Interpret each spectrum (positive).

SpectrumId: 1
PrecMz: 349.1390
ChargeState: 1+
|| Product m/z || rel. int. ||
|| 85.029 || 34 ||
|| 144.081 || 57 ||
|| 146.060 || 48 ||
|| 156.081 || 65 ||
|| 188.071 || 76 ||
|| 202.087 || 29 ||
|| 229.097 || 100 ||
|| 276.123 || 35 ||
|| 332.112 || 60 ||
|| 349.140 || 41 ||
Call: The ion is C17H21N2O6+. Confidence 1.00. It comes off at 0.8 min.
Peaks: 349.140 = C17H21N2O6+ (precursor) | 332.112 = C17H18NO6+ (NH3 lost) | 276.123 = C15H18NO4+ (C2H3NO2 lost) | 229.097 = C13H13N2O2+ | 202.087 = C12H12NO2+ | 188.071 = C11H10NO2+ | 156.081 = C11H10N+ | 146.060 = C9H8NO+ | 144.081 = C10H10N+ | 85.029 = C4H5O2+

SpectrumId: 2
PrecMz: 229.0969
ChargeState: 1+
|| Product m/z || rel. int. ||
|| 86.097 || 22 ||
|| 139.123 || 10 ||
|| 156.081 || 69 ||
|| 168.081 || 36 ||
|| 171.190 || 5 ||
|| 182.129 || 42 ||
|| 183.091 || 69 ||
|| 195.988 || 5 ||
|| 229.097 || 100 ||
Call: The ion is C13H13N2O2+. Confidence 1.00. It comes off at 0.8 min.
Chance of each structure for C13H12N2O2 [M+H]+: 1,2,3,4-tetrahydroazepino[4,5-b]indole-2-carboxylic acid, O=C(O)C1CC2=c3ccccc3=NC2=CCN1, p=0.24 | CC1=NC(C(=O)O)Cc2c1[nH]c1ccccc21, p=0.22 | 1,4,10,10a-tetrahydrophenazine-1-carboxylic acid, O=C(O)C1C=CCC2=Nc3ccccc3NC21, p=0.12 | none of these, p=0.42
Peaks: 229.097 = C13H13N2O2+ (precursor) | 183.091 = C12H11N2+ (CH2O2 lost) | 168.081 = C12H10N+ (CH3NO2 lost) | 156.081 = C11H10N+ (C2H3NO2 lost)

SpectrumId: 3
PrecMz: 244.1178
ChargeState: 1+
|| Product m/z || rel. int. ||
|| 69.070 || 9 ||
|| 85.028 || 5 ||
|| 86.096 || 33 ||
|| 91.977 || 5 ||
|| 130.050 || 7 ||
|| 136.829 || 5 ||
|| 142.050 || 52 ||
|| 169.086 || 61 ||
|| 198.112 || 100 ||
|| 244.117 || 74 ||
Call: C11H18NO5+; most likely C11H17NO5 as [M+H]+. No structure assigned. Class: Carboxylic acids and derivatives. Confidence 0.83. It comes off at 1.0 min.
Chance of each structure for C11H17NO5 [M+H]+: CC(C)CC(C(=O)O)N1CC(C(=O)O)CC1=O, p=0.37 | CCC(C)C(C(=O)O)N1CC(C(=O)O)CC1=O, p=0.05 | none of these, p=0.58
Peaks: 244.117 = C11H18NO5+ (precursor) | 198.112 = C10H16NO3+ (CH2O2 lost) | 169.086 = C9H13O3+ (C2H5NO2 lost) | 142.050 = C6H8NO3+ | 130.050 = C5H8NO3+ | 86.096 = C5H12N+ | 85.028 = C4H5O2+ | 69.070 = C5H9+

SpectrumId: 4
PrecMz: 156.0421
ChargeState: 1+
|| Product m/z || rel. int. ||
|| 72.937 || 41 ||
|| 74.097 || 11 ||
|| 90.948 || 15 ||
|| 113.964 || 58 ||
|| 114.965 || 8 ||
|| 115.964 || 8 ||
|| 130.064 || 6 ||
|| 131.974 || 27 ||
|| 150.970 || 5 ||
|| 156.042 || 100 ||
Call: Unknown. It comes off at 1.9 min.

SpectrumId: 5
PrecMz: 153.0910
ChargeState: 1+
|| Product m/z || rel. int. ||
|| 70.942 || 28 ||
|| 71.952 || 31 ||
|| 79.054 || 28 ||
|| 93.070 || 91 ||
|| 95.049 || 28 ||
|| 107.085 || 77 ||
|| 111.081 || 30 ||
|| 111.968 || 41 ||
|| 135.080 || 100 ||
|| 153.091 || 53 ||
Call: The ion is C9H13O2+. Confidence 1.00. It comes off at 2.2 min.
Peaks: 153.091 = C9H13O2+ (precursor) | 135.080 = C9H11O+ (H2O lost) | 111.081 = C7H11O+ (C2H2O lost) | 107.085 = C8H11+ (CH2O2 lost) | 95.049 = C6H7O+ (C3H6O lost) | 93.070 = C7H9+ (C2H4O2 lost) | 79.054 = C6H7+ (C3H6O2 lost)

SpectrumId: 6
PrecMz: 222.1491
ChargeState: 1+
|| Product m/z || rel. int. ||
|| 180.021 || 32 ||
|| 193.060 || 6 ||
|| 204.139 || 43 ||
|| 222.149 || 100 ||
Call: The ion is C13H20NO2+. Confidence 0.94. It comes off at 2.5 min.
Peaks: 222.149 = C13H20NO2+ (precursor) | 204.139 = C13H18NO+ (H2O lost)

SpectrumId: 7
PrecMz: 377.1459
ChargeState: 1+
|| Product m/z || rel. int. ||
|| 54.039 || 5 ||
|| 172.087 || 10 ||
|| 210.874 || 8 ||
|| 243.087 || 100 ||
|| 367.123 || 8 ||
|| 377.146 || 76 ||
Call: [M+H]+ of C17H20N4O6: Riboflavin, Cc1cc2nc3c(=O)[nH]c(=O)nc-3n(CC(O)C(O)C(O)CO)c2cc1C, or an isomer much like it. Class: Pteridines and derivatives. Confidence 0.91. It comes off at 2.5 min.
Chance of each structure for C17H20N4O6 [M+H]+: Riboflavin, Cc1cc2nc3c(=O)[nH]c(=O)nc-3n(CC(O)C(O)C(O)CO)c2cc1C, p=0.44 | Cc1ccc2nc3c(=O)[nH]c(=O)nc-3n(CC(O)C(O)C(O)CO)c2c1C, p=0.09 | Cc1ccc2c(nc3c(=O)[nH]c(=O)nc-3n2CC(O)C(O)C(O)CO)c1C, p=0.08 | none of these, p=0.39
Peaks: 377.146 = C17H21N4O6+ (precursor) | 172.087 = C10H10N3+

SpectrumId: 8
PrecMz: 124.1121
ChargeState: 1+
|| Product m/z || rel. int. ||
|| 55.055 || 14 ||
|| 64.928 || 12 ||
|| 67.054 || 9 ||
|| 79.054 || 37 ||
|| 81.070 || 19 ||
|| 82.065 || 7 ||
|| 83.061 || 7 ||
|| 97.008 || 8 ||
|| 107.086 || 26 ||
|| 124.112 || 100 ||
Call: The ion is C8H14N+. Confidence 0.95. It comes off at 2.6 min.
Peaks: 124.112 = C8H14N+ (precursor) | 107.086 = C8H11+ (NH3 lost) | 82.065 = C5H8N+ (C3H6 lost) | 81.070 = C6H9+ (C2H5N lost) | 79.054 = C6H7+ (C2H7N lost) | 67.054 = C5H7+ (C3H7N lost) | 55.055 = C4H7+ (C4H7N lost)

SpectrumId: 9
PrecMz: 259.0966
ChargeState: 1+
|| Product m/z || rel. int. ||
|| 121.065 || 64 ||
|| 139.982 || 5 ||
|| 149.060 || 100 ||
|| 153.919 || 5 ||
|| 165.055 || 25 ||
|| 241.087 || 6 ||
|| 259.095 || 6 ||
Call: [M+H]+ of C15H14O4: O-Desmethylangolensin, CC(C(=O)c1ccc(O)cc1O)c1ccc(O)cc1, or an isomer much like it. Class: Stilbenes. Confidence 0.96. It comes off at 3.0 min.
Chance of each structure for C15H14O4 [M+H]+: O-Desmethylangolensin, CC(C(=O)c1ccc(O)cc1O)c1ccc(O)cc1, p=0.48 | none of these, p=0.52
Peaks: 259.095 = C15H15O4+ (precursor) | 241.087 = C15H13O3+ (H2O lost) | 165.055 = C9H9O3+ (C6H6O lost) | 149.060 = C9H9O2+ | 121.065 = C8H9O+

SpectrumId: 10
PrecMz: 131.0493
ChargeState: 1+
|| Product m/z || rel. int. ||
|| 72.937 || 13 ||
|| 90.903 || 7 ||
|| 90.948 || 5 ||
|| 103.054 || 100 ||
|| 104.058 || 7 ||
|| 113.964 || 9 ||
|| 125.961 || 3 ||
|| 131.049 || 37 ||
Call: C9H7O+; most likely C9H6O as [M+H]+. No structure assigned. Confidence 0.84. It comes off at 3.1 min.
Chance of each structure for C9H8O2 [M+H-H2O]+: Cinnamic acid, O=C(O)C=Cc1ccccc1, p=0.15 | none of these, p=0.85
Peaks: 131.049 = C9H7O+ (precursor) | 103.054 = C8H7+ (CO lost)

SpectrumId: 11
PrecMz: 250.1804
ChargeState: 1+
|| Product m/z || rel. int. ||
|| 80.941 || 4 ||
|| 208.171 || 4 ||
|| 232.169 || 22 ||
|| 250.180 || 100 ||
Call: The ion is C15H24NO2+. Confidence 0.91. It comes off at 3.1 min.
Peaks: 250.180 = C15H24NO2+ (precursor) | 232.169 = C15H22NO+ (H2O lost)

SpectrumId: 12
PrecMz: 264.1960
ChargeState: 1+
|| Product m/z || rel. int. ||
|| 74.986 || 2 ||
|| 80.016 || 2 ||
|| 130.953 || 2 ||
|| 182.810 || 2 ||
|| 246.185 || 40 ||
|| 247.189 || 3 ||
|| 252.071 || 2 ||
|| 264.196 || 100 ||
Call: The ion is C16H26NO2+. Confidence 0.96. It comes off at 3.5 min.
Chance of each structure for C16H25NO2 [M+H]+: Fawcettimine, CC1CC2CC(=O)C3CCCN4CCCC23C4(O)C1, p=0.16 | Lycodoline, CC1CC2CC(=O)C3CCCN4CCCC2(O)C34C1, p=0.11 | CC1CC2CC3OC24C(O)CCN2CCCC3C24C1, p=0.08 | none of these, p=0.65
Peaks: 264.196 = C16H26NO2+ (precursor) | 246.185 = C16H24NO+ (H2O lost)

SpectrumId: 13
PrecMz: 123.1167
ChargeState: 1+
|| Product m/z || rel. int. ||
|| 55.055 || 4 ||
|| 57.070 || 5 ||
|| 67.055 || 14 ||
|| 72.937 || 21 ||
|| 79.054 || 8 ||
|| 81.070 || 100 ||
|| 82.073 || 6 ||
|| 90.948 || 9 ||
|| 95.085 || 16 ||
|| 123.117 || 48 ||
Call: The ion is C9H15+. Confidence 1.00. It comes off at 3.7 min.
Peaks: 123.117 = C9H15+ (precursor) | 95.085 = C7H11+ (C2H4 lost) | 81.070 = C6H9+ (C3H6 lost) | 79.054 = C6H7+ (C3H8 lost) | 67.055 = C5H7+ (C4H8 lost) | 57.070 = C4H9+ (C5H6 lost)

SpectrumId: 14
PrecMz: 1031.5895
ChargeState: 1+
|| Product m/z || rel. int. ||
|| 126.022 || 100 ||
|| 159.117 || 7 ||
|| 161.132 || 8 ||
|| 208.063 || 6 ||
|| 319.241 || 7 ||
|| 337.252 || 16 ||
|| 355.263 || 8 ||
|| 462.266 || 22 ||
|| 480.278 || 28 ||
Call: The ion is C52H91N2O14S2+. Class: Steroids and steroid derivatives. Confidence 1.00. It comes off at 3.7 min.
Chance of each structure for C26H45NO7S [2M+H]+: taurohyocholic acid, CC(CCC(=O)NCCS(=O)(=O)O)C1CCC2C3C(O)C(O)C4CC(O)CCC4(C)C3CCC12C, p=0.30 | none of these, p=0.70
Peaks: 480.278 = C26H42NO5S+ | 462.266 = C26H40NO4S+ | 355.263 = C24H35O2+ | 208.063 = C7H14NO4S+ | 161.132 = C12H17+ | 159.117 = C12H15+ | 126.022 = C2H8NO3S+

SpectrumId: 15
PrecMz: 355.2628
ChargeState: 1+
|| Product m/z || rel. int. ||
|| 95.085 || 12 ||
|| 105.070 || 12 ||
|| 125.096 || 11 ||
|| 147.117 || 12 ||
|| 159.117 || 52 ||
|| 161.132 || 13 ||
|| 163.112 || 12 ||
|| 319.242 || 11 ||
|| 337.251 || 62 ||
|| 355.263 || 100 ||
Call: The ion is C24H35O2+. Class: Steroids and steroid derivatives. Confidence 1.00. It comes off at 3.8 min.
Peaks: 355.263 = C24H35O2+ (precursor) | 337.251 = C24H33O+ (H2O lost) | 319.242 = C24H31+ (2 H2O lost) | 163.112 = C11H15O+ | 161.132 = C12H17+ | 159.117 = C12H15+ | 147.117 = C11H15+ | 125.096 = C8H13O+ | 105.070 = C8H9+ | 95.085 = C7H11+

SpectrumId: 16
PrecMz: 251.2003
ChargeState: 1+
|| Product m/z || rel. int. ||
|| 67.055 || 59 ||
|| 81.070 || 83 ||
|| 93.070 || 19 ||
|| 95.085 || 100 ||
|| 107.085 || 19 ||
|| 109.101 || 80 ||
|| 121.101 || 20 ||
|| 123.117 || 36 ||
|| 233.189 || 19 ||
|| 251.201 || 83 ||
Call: The ion is C16H27O2+. Class: Fatty Acyls. Confidence 1.00. It comes off at 3.8 min.
Peaks: 251.201 = C16H27O2+ (precursor) | 233.189 = C16H25O+ (H2O lost) | 123.117 = C9H15+ | 121.101 = C9H13+ | 109.101 = C8H13+ | 107.085 = C8H11+ | 95.085 = C7H11+ | 93.070 = C7H9+ | 81.070 = C6H9+ | 67.055 = C5H7+

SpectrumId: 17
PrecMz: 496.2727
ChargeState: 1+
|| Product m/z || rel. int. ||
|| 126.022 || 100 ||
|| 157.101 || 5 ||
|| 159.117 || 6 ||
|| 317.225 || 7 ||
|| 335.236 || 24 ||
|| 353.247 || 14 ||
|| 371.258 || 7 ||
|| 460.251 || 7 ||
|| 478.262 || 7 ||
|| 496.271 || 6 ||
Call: C26H42NO6S+; most likely C26H41NO6S as [M+H]+. No structure assigned. Class: Steroids and steroid derivatives. Confidence 0.84. It comes off at 3.8 min.
Peaks: 496.271 = C26H42NO6S+ (precursor) | 478.262 = C26H40NO5S+ (H2O lost) | 460.251 = C26H38NO4S+ (2 H2O lost) | 371.258 = C24H35O3+ | 353.247 = C24H33O2+ | 335.236 = C24H31O+ | 317.225 = C24H29+ | 159.117 = C12H15+ | 157.101 = C12H13+ | 126.022 = C2H8NO3S+

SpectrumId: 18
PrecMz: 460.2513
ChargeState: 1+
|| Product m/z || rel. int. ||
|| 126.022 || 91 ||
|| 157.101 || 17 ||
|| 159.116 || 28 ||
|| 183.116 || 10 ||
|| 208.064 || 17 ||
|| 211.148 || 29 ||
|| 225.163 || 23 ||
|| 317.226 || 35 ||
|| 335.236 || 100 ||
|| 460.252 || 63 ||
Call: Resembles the [M+H-2H2O]+ spectrum of Taurodeoxycholic acid (CC(CCC(=O)NCCS(=O)(=O)O)C1CCC2C3CCC4CC(O)CCC4(C)C3CC(O)C12C, m/z 464.2829); the precursor differs by -H4. Ion formula C26H38NO4S+. The formula is firmer than the structure. It comes off at 3.9 min.
Peaks: 460.252 = C26H38NO4S+ (precursor) | 335.236 = C24H31O+ | 317.226 = C24H29+ | 225.163 = C17H21+ | 211.148 = C16H19+ | 208.064 = C7H14NO4S+ | 183.116 = C14H15+ | 159.116 = C12H15+ | 157.101 = C12H13+ | 126.022 = C2H8NO3S+

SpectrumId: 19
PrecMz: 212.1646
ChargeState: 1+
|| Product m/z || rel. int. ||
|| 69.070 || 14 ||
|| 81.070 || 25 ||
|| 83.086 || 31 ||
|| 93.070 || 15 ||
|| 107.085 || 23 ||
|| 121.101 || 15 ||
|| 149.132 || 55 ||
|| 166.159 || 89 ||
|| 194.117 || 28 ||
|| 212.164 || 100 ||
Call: The ion is C12H22NO2+. Confidence 1.00. It comes off at 3.9 min.
Peaks: 212.164 = C12H22NO2+ (precursor) | 166.159 = C11H20N+ (CH2O2 lost) | 149.132 = C11H17+ (CH5NO2 lost) | 121.101 = C9H13+ (C3H9NO2 lost) | 107.085 = C8H11+ | 93.070 = C7H9+ | 83.086 = C6H11+ | 81.070 = C6H9+ | 69.070 = C5H9+

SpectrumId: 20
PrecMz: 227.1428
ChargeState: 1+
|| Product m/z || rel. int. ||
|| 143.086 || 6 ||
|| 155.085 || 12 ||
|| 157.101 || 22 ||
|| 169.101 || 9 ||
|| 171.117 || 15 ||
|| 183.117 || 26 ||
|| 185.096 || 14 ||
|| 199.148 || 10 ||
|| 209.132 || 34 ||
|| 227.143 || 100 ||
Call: The ion is C16H19O+. Confidence 1.00. It comes off at 4.1 min.
Peaks: 227.143 = C16H19O+ (precursor) | 209.132 = C16H17+ (H2O lost) | 199.148 = C15H19+ (CO lost) | 185.096 = C13H13O+ (C3H6 lost) | 183.117 = C14H15+ (C2H4O lost) | 171.117 = C13H15+ (C3H4O lost) | 169.101 = C13H13+ (C3H6O lost) | 157.101 = C12H13+ (C4H6O lost) | 155.085 = C12H11+ (C4H8O lost) | 143.086 = C11H11+ (C5H8O lost)

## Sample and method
Organism or sample type: Mus musculus
MS platform: Q Exactive
Study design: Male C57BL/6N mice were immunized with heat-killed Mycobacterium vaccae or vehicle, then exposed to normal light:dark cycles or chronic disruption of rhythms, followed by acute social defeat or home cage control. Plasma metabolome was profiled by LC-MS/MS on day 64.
This injection: time: day 64; material: blood plasma; setting: normal light:dark cycle; strain: C57BL/6N; method: C18 reverse phase, positive mode, Q Exactive; social defeat: yes; treatment: heat-killed Mycobacterium vaccae immunization; latitude and longitude as deposited: 40.10 N, 107.25 W
Data set: ONR Primary - plasma
Tags: GNPS, sleep, metabolomics
MassIVE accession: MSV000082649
